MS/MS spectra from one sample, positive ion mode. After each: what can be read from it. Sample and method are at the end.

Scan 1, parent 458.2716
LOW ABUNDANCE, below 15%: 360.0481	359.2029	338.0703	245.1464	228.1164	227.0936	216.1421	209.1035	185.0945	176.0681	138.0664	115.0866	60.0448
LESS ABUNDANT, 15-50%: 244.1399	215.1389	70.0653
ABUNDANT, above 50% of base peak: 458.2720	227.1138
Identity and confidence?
C19H36N7O6+; most likely C19H35N7O6 as [M+H]+. No structure assigned. Class: Polypeptides. (p = 0.95). Retention time: 0.4 min.
Possible structures for C19H35N7O6 [M+H]+ (probability): CC(C)C(NC(=O)C1CCCN1C(=O)C(CCCNC(=N)N)NC(=O)C(N)CO)C(=O)O (in silico) 0.20; something else 0.80

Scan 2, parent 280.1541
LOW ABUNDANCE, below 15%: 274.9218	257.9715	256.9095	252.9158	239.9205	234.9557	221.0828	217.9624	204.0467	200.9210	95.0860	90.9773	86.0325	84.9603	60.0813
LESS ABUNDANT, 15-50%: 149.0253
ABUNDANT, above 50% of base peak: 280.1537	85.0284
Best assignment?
The ion is C15H22NO4+. (p = 1.00). Retention time: 1.6 min.

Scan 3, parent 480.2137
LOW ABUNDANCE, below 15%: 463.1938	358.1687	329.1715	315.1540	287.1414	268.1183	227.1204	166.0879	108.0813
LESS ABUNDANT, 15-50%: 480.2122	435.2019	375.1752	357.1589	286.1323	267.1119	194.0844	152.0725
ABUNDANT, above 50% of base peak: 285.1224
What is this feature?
C26H30N3O6+; most likely C26H29N3O6 as [M+H]+. No structure assigned. Class: Tetrapyrroles and derivatives. (p = 0.91). Retention time: 2.3 min.
Possible structures for C26H29N3O6 [M+H]+ (probability): C=CC1=C(C)C(=Cc2[nH]c(Cc3[nH]c(C=O)c(C)c3CCC(=O)O)c(CCC(=O)O)c2C)NC1=O 0.11; C=CC1=C(C)C(=O)NC1=Cc1[nH]c(Cc2[nH]c(C=O)c(C)c2CCC(=O)O)c(CCC(=O)O)c1C 0.09; something else 0.80

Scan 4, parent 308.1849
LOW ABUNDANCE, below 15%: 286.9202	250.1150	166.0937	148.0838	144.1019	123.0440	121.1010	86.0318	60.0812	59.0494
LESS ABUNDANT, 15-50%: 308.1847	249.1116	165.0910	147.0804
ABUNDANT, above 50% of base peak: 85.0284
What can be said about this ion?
The ion is C17H26NO4+. (p = 1.00). Retention time: 2.9 min.

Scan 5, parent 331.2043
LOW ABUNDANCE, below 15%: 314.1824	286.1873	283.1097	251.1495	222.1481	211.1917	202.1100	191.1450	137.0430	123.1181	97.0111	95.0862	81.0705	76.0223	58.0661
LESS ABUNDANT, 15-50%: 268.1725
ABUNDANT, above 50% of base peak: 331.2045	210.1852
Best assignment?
The ion is C16H31N2O3S+. (p = 0.96). Retention time: 3.1 min.

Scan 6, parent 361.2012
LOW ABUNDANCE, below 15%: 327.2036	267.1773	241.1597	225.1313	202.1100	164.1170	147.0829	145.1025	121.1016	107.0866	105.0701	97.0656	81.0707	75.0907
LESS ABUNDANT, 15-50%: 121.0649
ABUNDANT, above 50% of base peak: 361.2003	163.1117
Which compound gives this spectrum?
Formula C21H28O5, ion [M+H]+. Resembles Cortisone (CC12CCC(=O)C=C1CCC1C2C(=O)CC2(C)C1CCC2(O)C(=O)CO) but not peak for peak; possibly an isomer. (Lipids and lipid-like molecules > Steroids and steroid derivatives). Retention time: 3.2 min.

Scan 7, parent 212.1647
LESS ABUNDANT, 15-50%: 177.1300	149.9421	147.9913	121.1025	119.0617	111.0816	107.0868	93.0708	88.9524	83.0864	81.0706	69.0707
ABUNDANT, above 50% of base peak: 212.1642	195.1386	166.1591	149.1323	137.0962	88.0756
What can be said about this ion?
The ion is C12H22NO2+. (p = 0.99). Retention time: 3.3 min.

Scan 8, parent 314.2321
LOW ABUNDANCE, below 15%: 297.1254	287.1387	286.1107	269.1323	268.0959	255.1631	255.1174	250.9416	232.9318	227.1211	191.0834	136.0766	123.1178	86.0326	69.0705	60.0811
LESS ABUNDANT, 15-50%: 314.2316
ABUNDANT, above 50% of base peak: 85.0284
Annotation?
The ion is C17H32NO4+. Class: Fatty Acyls. (p = 1.00). Retention time: 3.7 min.

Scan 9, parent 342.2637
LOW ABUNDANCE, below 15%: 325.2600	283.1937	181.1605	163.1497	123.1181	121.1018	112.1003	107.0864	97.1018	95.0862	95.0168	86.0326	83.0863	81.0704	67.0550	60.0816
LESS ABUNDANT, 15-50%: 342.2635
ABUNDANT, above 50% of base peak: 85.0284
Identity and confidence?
The ion is C19H36NO4+. Class: Fatty Acyls. (p = 1.00). Retention time: 4.1 min.

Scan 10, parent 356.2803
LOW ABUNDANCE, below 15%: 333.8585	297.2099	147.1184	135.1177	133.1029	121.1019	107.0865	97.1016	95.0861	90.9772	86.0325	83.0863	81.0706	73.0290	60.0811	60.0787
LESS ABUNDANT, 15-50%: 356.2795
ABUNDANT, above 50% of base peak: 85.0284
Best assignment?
C20H38NO4+; most likely C20H37NO4 as [M+H]+. No structure assigned. Class: Fatty Acyls. (p = 0.91). Retention time: 4.4 min.

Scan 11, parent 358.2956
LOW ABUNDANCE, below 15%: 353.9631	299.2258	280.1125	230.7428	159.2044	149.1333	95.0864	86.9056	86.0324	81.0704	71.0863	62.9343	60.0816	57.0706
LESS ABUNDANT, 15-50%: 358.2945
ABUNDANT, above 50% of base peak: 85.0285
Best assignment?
The ion is C20H40NO4+. Class: Fatty Acyls. (p = 1.00). Retention time: 4.6 min.

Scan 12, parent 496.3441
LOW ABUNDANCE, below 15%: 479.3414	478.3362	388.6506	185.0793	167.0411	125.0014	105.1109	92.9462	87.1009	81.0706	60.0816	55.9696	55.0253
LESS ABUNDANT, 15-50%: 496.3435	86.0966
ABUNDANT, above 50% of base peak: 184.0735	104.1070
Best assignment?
The ion is C24H51NO7P+. (p = 0.99). Retention time: 4.6 min.

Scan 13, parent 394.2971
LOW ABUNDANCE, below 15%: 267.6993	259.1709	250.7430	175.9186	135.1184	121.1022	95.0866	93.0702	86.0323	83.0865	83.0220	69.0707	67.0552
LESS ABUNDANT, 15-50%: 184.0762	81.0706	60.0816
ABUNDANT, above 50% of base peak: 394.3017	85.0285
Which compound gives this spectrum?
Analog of CAR 18:2; mass difference -30.0470, -C2H6. (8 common, 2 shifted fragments) Ion C23H40NO4+, neutral C23H39NO4. The link is tentative. Retention time: 4.7 min.

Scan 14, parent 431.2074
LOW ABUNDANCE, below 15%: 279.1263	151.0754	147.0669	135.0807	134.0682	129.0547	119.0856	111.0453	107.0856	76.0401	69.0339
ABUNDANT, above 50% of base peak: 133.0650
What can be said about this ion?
C24H31O7+; most likely C24H30O7 as [M+H]+. No structure assigned. Class: Benzene and substituted derivatives. (p = 0.91). Retention time: 4.7 min.

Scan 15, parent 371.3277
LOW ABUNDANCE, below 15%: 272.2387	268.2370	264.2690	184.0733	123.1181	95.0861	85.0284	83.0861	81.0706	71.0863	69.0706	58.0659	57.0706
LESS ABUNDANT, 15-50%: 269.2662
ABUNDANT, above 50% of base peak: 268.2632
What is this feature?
Tentative: Myristamidopropyl betaine (C21H43N2O3, [M]+), CCCCCCCCCCCCCC(=O)NCCC[N+](C)(C)CC(=O)O, or a close isomer. The spectrum does not place double bonds or branches. Retention time: 4.8 min.

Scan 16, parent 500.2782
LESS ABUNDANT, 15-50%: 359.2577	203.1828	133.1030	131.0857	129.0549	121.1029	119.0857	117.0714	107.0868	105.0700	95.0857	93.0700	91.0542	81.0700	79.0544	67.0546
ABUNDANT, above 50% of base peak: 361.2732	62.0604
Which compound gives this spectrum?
LPE 20:5, C25H42NO7P, [M+H]+; lysophosphatidylethanolamine by its class-specific fragments. Retention time: 4.9 min.

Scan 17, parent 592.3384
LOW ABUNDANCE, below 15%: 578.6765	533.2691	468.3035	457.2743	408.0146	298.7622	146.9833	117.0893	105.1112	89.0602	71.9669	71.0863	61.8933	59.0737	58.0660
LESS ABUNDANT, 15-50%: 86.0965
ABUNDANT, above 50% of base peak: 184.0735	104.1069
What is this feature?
The ion is C30H52NNaO7P+. (p = 0.99). Retention time: 5.1 min.

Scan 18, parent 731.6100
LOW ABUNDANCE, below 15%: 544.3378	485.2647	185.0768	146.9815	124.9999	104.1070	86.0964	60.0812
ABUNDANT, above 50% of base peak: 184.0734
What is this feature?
[M+H]+ of SM 36:1;O2, C41H83N2O6P (rule-based lipid annotation). Retention time: 5.2 min.

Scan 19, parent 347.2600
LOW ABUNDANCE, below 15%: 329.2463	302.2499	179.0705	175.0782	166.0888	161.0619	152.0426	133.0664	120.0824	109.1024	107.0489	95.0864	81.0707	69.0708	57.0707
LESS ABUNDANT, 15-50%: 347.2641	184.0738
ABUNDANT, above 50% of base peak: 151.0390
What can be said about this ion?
The ion is C22H35O3+. Class: Benzene and substituted derivatives. (p = 1.00). Retention time: 5.3 min.
Possible structures for C22H34O3 [M+H]+ (probability): Ginkgolic acid, CCCCCCC=CCCCCCCCc1cccc(O)c1C(=O)O 0.30; something else 0.70

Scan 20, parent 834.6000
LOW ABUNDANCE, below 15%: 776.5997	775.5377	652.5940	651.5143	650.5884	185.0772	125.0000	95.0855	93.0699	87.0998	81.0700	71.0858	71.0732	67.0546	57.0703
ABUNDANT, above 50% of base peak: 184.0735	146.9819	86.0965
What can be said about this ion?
The ion is C46H86NNaO8P+. (p = 0.90). Retention time: 5.5 min.

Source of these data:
Species: Homo sapiens
MS platform: Q Exactive
Preparation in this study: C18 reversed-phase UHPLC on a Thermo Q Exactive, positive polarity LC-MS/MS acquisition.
Method: C18 RP-UHPLC, positive mode, Q Exactive
Material: blood plasma
Title: ONR HumanStudy
